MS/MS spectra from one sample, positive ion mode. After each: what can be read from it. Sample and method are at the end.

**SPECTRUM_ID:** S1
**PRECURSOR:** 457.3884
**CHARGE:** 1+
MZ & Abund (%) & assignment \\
85.1040 & 3 &  \\
95.0848 & 10 & C7H11+ \\
109.1020 & 8 &  \\
123.1148 & 3 &  \\
183.1745 & 12 & C12H23O+ \\
201.1492 & 5 &  \\
201.1870 & 7 &  \\
219.1939 & 3 &  \\
229.1772 & 6 &  \\
257.2106 & 100 & C15H29O3+ \\
258.2139 & 14 &  \\
259.2146 & 2 &  \\
285.2411 & 3 &  \\
313.2747 & 3 &  \\
439.3815 & 8 &  \\
440.3804 & 2 &  \\
454.5136 & 2 &  \\
//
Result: Ion formula C27H53O5+; adduct and structure open. Another ion of the same compound would help confirm this. Confidence 0.91. Elutes at 10.4 min.

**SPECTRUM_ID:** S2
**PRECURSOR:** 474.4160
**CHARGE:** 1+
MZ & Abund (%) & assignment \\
83.0840 & 3 &  \\
95.0840 & 3 &  \\
165.1635 & 4 & C12H21+ \\
175.0127 & 3 &  \\
183.1733 & 5 & C12H23O+ \\
201.1468 & 6 & C11H21O3+ \\
201.1830 & 5 & C12H25O2+ \\
219.1938 & 6 & C12H27O3+ \\
229.1788 & 4 &  \\
251.0468 & 43 &  \\
252.0471 & 9 &  \\
257.2101 & 100 & C15H29O3+ \\
258.2126 & 14 &  \\
285.2406 & 8 & C17H33O3+ \\
307.1105 & 73 &  \\
308.1139 & 12 &  \\
313.2740 & 6 & C19H37O3+ \\
363.1722 & 79 &  \\
364.1754 & 9 &  \\
419.2389 & 6 &  \\
439.3771 & 17 & C27H51O4+ (H2O + NH3 lost) \\
//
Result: [M+NH4]+ of DG 12:0_12:0, C27H52O5 (rule-based lipid annotation). Elutes at 10.4 min.

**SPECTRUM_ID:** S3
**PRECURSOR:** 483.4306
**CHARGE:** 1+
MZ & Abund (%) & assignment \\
144.0801 & 100 & C10H10N+ \\
145.0834 & 12 &  \\
161.1088 & 4 &  \\
340.3578 & 3 & C22H46NO+ \\
466.4027 & 5 & C32H52NO+ (NH3 lost) \\
480.5483 & 15 &  \\
481.5526 & 9 &  \\
483.4330 & 2 & C32H55N2O+ (precursor) \\
//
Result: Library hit: Tryptamide 482.4; C32H54N2O; [M+H]+; CCCCCCCCCCCCCCCCCCCCCC(=O)NCCc1c[nH]c2ccccc12. Chain isomers are possible. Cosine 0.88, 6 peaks. Elutes at 10.7 min.

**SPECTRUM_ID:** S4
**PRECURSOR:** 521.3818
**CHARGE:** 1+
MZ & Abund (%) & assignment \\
99.0791 & 3 & C6H11O+ \\
127.1098 & 9 &  \\
128.1146 & 2 &  \\
155.1438 & 2 &  \\
183.1733 & 4 & C12H23O+ \\
299.2217 & 17 & C17H31O4+ \\
300.2261 & 3 &  \\
301.2264 & 1 &  \\
321.2042 & 8 &  \\
322.2080 & 1 &  \\
327.2521 & 5 & C19H35O4+ \\
328.2548 & 2 &  \\
355.2838 & 22 & C21H39O4+ \\
356.2862 & 5 &  \\
377.2662 & 8 & C21H38NaO4+ \\
378.2713 & 2 &  \\
383.3149 & 16 & C23H43O4+ \\
384.3173 & 5 &  \\
385.3198 & 1 &  \\
405.2997 & 8 &  \\
406.2980 & 3 &  \\
521.3813 & 100 & C29H54NaO6+ (precursor) \\
//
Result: Ion C29H54NaO6+, likely [M+Na]+ of C29H54O6; structure open. Likely class: Glycerolipids. Confidence 0.99. Elutes at 10.8 min.

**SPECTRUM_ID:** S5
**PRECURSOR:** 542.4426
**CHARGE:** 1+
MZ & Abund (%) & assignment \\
99.0780 & 11 &  \\
109.1006 & 10 & C8H13+ \\
135.1127 & 10 &  \\
145.0872 & 6 &  \\
211.2130 & 7 &  \\
243.1583 & 100 & C13H23O4+ \\
244.1626 & 20 &  \\
247.2374 & 8 &  \\
257.2127 & 8 &  \\
265.2470 & 8 &  \\
271.1937 & 8 &  \\
285.2411 & 5 & C17H33O3+ \\
297.2076 & 18 & C20H27NO+• \\
339.2837 & 5 &  \\
355.2895 & 10 &  \\
381.2956 & 6 & C23H41O4+ \\
409.3314 & 66 &  \\
410.3320 & 18 &  \\
437.3627 & 64 &  \\
438.3651 & 17 &  \\
459.3469 & 6 &  \\
467.4051 & 7 & C29H55O4+ (C2H5NO2 lost) \\
//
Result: Ion formula C31H60NO6+; adduct and structure open. Confidence 1.00. Elutes at 10.9 min.

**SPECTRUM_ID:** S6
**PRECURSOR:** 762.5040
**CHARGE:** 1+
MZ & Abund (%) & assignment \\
120.9654 & 50 &  \\
123.1149 & 3 &  \\
138.9748 & 4 &  \\
145.9968 & 8 & C2H6NNaO3P+ \\
164.0077 & 100 & C2H8NNaO4P+ \\
165.0108 & 4 &  \\
182.0160 & 5 &  \\
263.2357 & 8 & C18H31O+ \\
439.2221 & 13 &  \\
440.2288 & 4 &  \\
457.2314 & 8 &  \\
599.5042 & 66 & C39H67O4+ \\
600.5068 & 23 &  \\
601.5147 & 7 &  \\
621.4858 & 91 &  \\
622.4874 & 42 &  \\
623.4933 & 9 &  \\
639.4979 & 4 &  \\
719.4648 & 52 &  \\
720.4633 & 22 & C39H70NaO8P+• \\
721.4714 & 5 &  \\
762.5062 & 89 & C41H74NNaO8P+ (precursor) \\
//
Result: Ion C41H74NNaO8P+, likely [M+Na]+ of C41H74NO8P; structure open. Likely class: Glycerophospholipids. Confidence 0.95. Elutes at 11.0 min.

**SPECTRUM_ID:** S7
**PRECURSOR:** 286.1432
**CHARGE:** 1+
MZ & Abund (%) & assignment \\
112.0754 & 6 & C6H10NO+ \\
115.0521 & 19 &  \\
115.9621 & 6 &  \\
116.9701 & 5 &  \\
135.0443 & 45 & C8H7O2+ \\
143.0493 & 29 & C10H7O+ \\
151.0989 & 5 &  \\
159.0433 & 3 &  \\
171.0432 & 26 & C11H7O2+ \\
173.0589 & 8 & C11H9O2+ \\
201.0547 & 100 & C12H9O3+ (C5H11N lost) \\
202.0574 & 11 &  \\
210.8822 & 3 &  \\
212.8788 & 4 &  \\
220.8715 & 6 &  \\
228.8945 & 11 &  \\
230.8758 & 4 &  \\
233.8969 & 4 &  \\
238.8795 & 7 &  \\
256.8901 & 4 &  \\
284.2948 & 3 &  \\
286.1429 & 9 & C17H20NO3+ (precursor) \\
//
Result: Ion formula C17H20NO3+; adduct and structure open. Confidence 1.00. Elutes at 11.0 min.

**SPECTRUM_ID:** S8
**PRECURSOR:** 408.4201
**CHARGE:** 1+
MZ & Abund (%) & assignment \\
138.1269 & 2 & C9H16N+ \\
156.1378 & 24 & C9H18NO+ \\
157.1408 & 3 &  \\
296.3335 & 2 &  \\
408.4198 & 100 & C27H54NO+ (precursor) \\
//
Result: Ion formula C27H54NO+; adduct and structure open. Confidence 0.99. Elutes at 11.0 min.

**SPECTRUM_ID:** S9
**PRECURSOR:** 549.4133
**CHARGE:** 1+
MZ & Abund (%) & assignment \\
85.0995 & 1 &  \\
95.0848 & 2 & C7H11+ \\
109.1001 & 3 & C8H13+ \\
127.1105 & 14 & C8H15O+ \\
128.1146 & 1 &  \\
155.1389 & 2 &  \\
183.1733 & 6 & C12H23O+ \\
184.1777 & 1 &  \\
327.2524 & 16 & C19H35O4+ \\
328.2573 & 5 &  \\
329.2590 & 1 &  \\
349.2349 & 8 & C19H34NaO4+ \\
350.2359 & 1 &  \\
355.2865 & 2 &  \\
377.2690 & 1 &  \\
383.3156 & 30 & C23H43O4+ \\
384.3202 & 7 &  \\
385.3257 & 1 &  \\
405.2981 & 14 & C23H42NaO4+ \\
406.3009 & 4 &  \\
411.3490 & 1 &  \\
549.4122 & 100 & C31H58NaO6+ (precursor) \\
//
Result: Ion C31H58NaO6+, likely [M+Na]+ of C31H58O6; structure open. Likely class: Glycerolipids. Confidence 1.00. Elutes at 11.2 min.

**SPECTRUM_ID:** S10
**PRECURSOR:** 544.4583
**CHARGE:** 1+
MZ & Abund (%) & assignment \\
71.0485 & 6 & C4H7O+ \\
81.0692 & 6 & C6H9+ \\
95.0851 & 7 & C7H11+ \\
99.0803 & 6 & C6H11O+ \\
127.1124 & 17 &  \\
137.1330 & 7 &  \\
155.1434 & 36 &  \\
183.1776 & 7 &  \\
211.2084 & 12 &  \\
239.2375 & 7 &  \\
271.1888 & 74 & C15H27O4+ \\
272.1918 & 12 &  \\
299.2196 & 91 & C17H31O4+ \\
300.2221 & 14 &  \\
327.2523 & 22 & C19H35O4+ \\
355.2851 & 72 &  \\
383.3150 & 35 & C23H43O4+ \\
384.3164 & 9 &  \\
411.3474 & 24 &  \\
439.3785 & 100 &  \\
440.3835 & 26 &  \\
461.3608 & 14 &  \\
//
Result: Ion formula C31H62NO6+; adduct and structure open. Likely class: Glycerolipids. Confidence 1.00. Elutes at 11.2 min.

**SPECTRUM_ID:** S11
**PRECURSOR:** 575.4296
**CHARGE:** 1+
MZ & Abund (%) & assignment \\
109.0991 & 2 &  \\
127.1127 & 6 &  \\
137.1373 & 2 &  \\
257.2144 & 2 &  \\
265.2529 & 3 & C18H33O+ \\
271.1904 & 12 & C15H27O4+ \\
272.1957 & 4 &  \\
293.1724 & 9 &  \\
299.2204 & 2 & C17H31O4+ \\
305.2483 & 2 &  \\
353.2695 & 2 &  \\
409.3304 & 6 & C25H45O4+ \\
410.3342 & 4 &  \\
431.3130 & 6 & C25H44NaO4+ \\
437.3632 & 3 & C27H49O4+ \\
465.3939 & 12 & C29H53O4+ \\
466.3960 & 4 &  \\
467.4024 & 2 & C27H56NaO4+ \\
487.3753 & 5 &  \\
488.3740 & 2 &  \\
495.4415 & 3 & C31H59O4+ (C2HNaO2 lost) \\
575.4288 & 100 & C33H60NaO6+ (precursor) \\
//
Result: Ion C33H60NaO6+, likely [M+Na]+ of C33H60O6; structure open. Likely class: Glycerolipids. Confidence 0.97. Elutes at 11.3 min.

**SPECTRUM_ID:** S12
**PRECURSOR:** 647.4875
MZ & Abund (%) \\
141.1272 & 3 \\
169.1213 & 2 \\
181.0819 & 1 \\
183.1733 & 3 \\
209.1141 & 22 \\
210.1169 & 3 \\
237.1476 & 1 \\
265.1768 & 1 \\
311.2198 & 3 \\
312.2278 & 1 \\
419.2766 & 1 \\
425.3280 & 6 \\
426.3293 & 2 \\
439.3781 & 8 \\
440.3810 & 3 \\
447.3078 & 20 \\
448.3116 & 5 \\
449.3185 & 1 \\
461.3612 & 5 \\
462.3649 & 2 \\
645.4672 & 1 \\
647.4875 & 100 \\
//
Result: Not annotated. Elutes at 11.5 min.

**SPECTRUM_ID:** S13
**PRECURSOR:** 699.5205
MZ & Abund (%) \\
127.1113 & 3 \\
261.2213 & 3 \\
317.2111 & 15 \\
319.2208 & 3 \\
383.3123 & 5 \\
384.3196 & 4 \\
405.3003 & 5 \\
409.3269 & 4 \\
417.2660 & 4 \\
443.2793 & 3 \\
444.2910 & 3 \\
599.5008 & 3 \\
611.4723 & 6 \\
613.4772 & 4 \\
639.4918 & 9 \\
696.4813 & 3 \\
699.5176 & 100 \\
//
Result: No annotation. Elutes at 11.5 min.

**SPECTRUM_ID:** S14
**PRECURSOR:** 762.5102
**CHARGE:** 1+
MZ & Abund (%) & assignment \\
95.0852 & 6 & C7H11+ \\
120.9641 & 41 &  \\
138.9771 & 6 &  \\
145.9925 & 5 &  \\
164.0074 & 100 & C2H8NNaO4P+ \\
184.0734 & 25 &  \\
263.2361 & 6 & C18H31O+ \\
439.2147 & 6 &  \\
457.2363 & 5 &  \\
599.5056 & 56 &  \\
600.5107 & 26 &  \\
621.4854 & 98 &  \\
622.4903 & 37 &  \\
623.4901 & 11 &  \\
639.4874 & 9 & C39H69NaO3P+ \\
706.6224 & 8 &  \\
719.4640 & 56 &  \\
720.4692 & 30 & C39H70NaO8P+• \\
721.4728 & 5 &  \\
759.4669 & 7 &  \\
759.5764 & 7 &  \\
762.5045 & 80 & C41H74NNaO8P+ (precursor) \\
//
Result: Ion formula C41H74NNaO8P+; adduct and structure open. Likely class: Glycerophospholipids. Confidence 0.95. Elutes at 11.6 min.

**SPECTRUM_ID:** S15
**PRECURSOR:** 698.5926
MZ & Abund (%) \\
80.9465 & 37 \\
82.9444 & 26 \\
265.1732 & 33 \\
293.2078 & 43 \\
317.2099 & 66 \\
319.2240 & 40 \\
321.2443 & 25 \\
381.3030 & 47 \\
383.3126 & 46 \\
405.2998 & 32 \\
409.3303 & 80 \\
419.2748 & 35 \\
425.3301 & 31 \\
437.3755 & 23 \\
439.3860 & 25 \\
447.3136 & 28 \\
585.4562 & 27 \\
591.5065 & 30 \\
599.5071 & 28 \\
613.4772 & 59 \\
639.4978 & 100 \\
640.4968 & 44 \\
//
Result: Unassigned. Elutes at 11.6 min.

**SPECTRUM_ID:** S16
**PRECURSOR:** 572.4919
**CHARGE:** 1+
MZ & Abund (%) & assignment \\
95.0849 & 9 & C7H11+ \\
127.1136 & 6 &  \\
155.1436 & 7 &  \\
183.1738 & 22 & C12H23O+ \\
355.2128 & 5 &  \\
355.2862 & 100 &  \\
356.2886 & 21 &  \\
377.2685 & 9 &  \\
383.3126 & 26 & C23H43O4+ \\
411.3482 & 28 &  \\
412.3527 & 8 &  \\
439.3776 & 32 & C27H51O4+ \\
440.3855 & 15 & C30H50NO+ \\
//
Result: [M+NH4]+ of TG 30:0, C33H62O6 (rule-based lipid annotation). Elutes at 11.7 min.

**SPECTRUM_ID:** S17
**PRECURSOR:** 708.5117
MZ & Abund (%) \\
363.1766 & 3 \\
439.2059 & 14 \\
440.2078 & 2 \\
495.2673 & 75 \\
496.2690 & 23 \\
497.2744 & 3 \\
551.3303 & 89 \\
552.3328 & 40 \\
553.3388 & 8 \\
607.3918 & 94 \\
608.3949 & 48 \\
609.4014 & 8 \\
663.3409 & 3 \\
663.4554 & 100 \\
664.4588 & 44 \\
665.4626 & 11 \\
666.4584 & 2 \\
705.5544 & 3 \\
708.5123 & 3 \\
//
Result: No annotation. Elutes at 11.7 min.

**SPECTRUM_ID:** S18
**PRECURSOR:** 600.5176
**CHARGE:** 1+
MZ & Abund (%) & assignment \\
95.0825 & 5 &  \\
109.0973 & 5 &  \\
127.1107 & 14 & C8H15O+ \\
183.1739 & 13 & C12H23O+ \\
383.3163 & 100 &  \\
384.3190 & 16 &  \\
405.2967 & 7 &  \\
411.3487 & 12 &  \\
439.3776 & 44 & C27H51O4+ \\
440.3804 & 13 &  \\
//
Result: Lipid: TG 32:0 (C35H66O6, [M+NH4]+). Elutes at 12.2 min.

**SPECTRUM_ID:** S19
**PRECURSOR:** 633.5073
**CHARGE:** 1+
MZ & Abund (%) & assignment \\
95.0843 & 1 & C7H11+ \\
109.1007 & 2 & C8H13+ \\
127.1108 & 2 & C8H15O+ \\
155.1429 & 2 & C10H19O+ \\
183.1742 & 5 & C12H23O+ \\
211.2052 & 2 & C14H27O+ \\
383.3158 & 7 & C23H43O4+ \\
384.3193 & 2 &  \\
405.2982 & 4 & C23H42NaO4+ \\
406.3024 & 1 &  \\
411.3474 & 17 & C25H47O4+ \\
412.3509 & 5 &  \\
413.3535 & 2 &  \\
433.3290 & 9 & C25H46NaO4+ \\
434.3323 & 3 &  \\
439.3786 & 6 & C27H51O4+ \\
440.3828 & 2 &  \\
461.3613 & 4 &  \\
467.4110 & 6 &  \\
468.4153 & 3 &  \\
489.3918 & 4 & C29H54NaO4+ \\
633.5073 & 100 & C37H70NaO6+ (precursor) \\
//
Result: Ion C37H70NaO6+, likely [M+Na]+ of C37H70O6; structure open. Confidence 0.99. Elutes at 13.1 min.

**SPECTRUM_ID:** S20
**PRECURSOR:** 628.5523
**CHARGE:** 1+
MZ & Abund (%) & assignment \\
85.1011 & 3 &  \\
95.0849 & 5 & C7H11+ \\
109.1003 & 6 & C8H13+ \\
123.1156 & 2 &  \\
127.1105 & 9 & C8H15O+ \\
155.1424 & 10 & C10H19O+ \\
183.1740 & 22 & C12H23O+ \\
184.1769 & 2 &  \\
211.2048 & 5 & C14H27O+ \\
383.3160 & 39 & C23H43O4+ \\
384.3188 & 8 &  \\
405.2985 & 3 &  \\
411.3469 & 100 & C25H47O4+ \\
412.3498 & 26 &  \\
413.3550 & 3 &  \\
433.3298 & 10 &  \\
439.3786 & 33 & C27H51O4+ \\
440.3815 & 9 &  \\
461.3606 & 4 &  \\
467.4094 & 32 & C29H55O4+ \\
468.4120 & 9 &  \\
489.3919 & 3 &  \\
//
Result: Level 3: TG 34:0 | C37H70O6 | [M+NH4]+. Elutes at 13.1 min.

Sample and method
Source given for the study: food metagenome
Instrument: maXis
Study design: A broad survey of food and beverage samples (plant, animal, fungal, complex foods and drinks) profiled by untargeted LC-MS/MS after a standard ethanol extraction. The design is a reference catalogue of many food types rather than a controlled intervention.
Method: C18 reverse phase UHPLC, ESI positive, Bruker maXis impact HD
Food category: food_source_plant
Material: Chocolate_white
Extract: ethanol-water (19:1)
Setting: solid material, frozen
Data set: GFOP - Food - Beverage - Data set 1
Keywords: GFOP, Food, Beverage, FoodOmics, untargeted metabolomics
